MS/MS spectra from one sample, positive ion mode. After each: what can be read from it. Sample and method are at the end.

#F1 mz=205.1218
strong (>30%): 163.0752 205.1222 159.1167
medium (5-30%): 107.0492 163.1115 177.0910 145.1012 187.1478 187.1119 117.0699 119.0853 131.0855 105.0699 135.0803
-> Ion formula C13H17O2+; adduct and structure open. Estimated probability 1.00. Elutes at 944 s.
Peaks:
- 105.0699 C8H9+ (loss of C5H8O2)
- 107.0492 C7H7O+ (loss of C6H10O)
- 117.0699 C9H9+ (loss of C4H8O2)
- 119.0853 C9H11+ (loss of C4H6O2)
- 131.0855 C10H11+ (loss of C3H6O2)
- 135.0803 C9H11O+ (loss of C4H6O)
- 145.1012 C11H13+ (loss of C2H4O2)
- 159.1167 C12H15+ (loss of CH2O2)
- 163.0752 C10H11O2+ (loss of C3H6)
- 163.1115 C11H15O+ (loss of C2H2O)
- 177.0910 C11H13O2+ (loss of C2H4)
- 187.1119 C13H15O+ (loss of H2O)
- 205.1222 precursor

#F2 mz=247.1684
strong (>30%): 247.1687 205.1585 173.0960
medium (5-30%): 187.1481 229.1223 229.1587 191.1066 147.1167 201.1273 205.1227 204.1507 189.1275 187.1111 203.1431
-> Ion formula C16H23O2+; adduct and structure open. Estimated probability 0.99. Elutes at 973 s.
Peaks:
- 147.1167 C11H15+ (loss of C5H8O2)
- 173.0960 C12H13O+ (loss of C4H10O)
- 187.1111 C13H15O+ (loss of C3H8O)
- 187.1481 C14H19+ (loss of C2H4O2)
- 189.1275 C13H17O+ (loss of C3H6O)
- 191.1066 C12H15O2+ (loss of C4H8)
- 201.1273 C14H17O+ (loss of C2H6O)
- 203.1431 C14H19O+ (loss of C2H4O)
- 204.1507 C14H20O+•
- 205.1227 C13H17O2+ (loss of C3H6)
- 205.1585 C14H21O+ (loss of C2H2O)
- 229.1587 C16H21O+ (loss of H2O)
- 247.1687 precursor

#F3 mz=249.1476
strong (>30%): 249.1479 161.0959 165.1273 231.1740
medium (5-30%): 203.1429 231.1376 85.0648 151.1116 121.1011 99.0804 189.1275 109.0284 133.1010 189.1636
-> Likely formula C15H20O3 ([M+H]+, ion C15H21O3+). Estimated probability 0.92. Elutes at 995 s.
Peaks:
- 85.0648 C5H9O+ (loss of C10H12O2)
- 99.0804 C6H11O+ (loss of C9H10O2)
- 109.0284 C6H5O2+ (loss of C9H16O)
- 121.1011 C9H13+ (loss of C6H8O3)
- 133.1010 C10H13+ (loss of C5H8O3)
- 151.1116 C10H15O+ (loss of C5H6O2)
- 161.0959 C11H13O+ (loss of C4H8O2)
- 165.1273 C11H17O+ (loss of C4H4O2)
- 189.1275 C13H17O+ (loss of C2H4O2)
- 203.1429 C14H19O+ (loss of CH2O2)
- 231.1376 C15H19O2+ (loss of H2O)
- 249.1479 precursor

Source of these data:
Mass spectrometer: Q Exactive HF
This injection: material: river surface water; extract: solid-phase extraction (HLB disk), acetonitrile/water 10:90; setting: river, Luxembourg monitoring; method: LC-HRMS Q Exactive HF, positive mode
Data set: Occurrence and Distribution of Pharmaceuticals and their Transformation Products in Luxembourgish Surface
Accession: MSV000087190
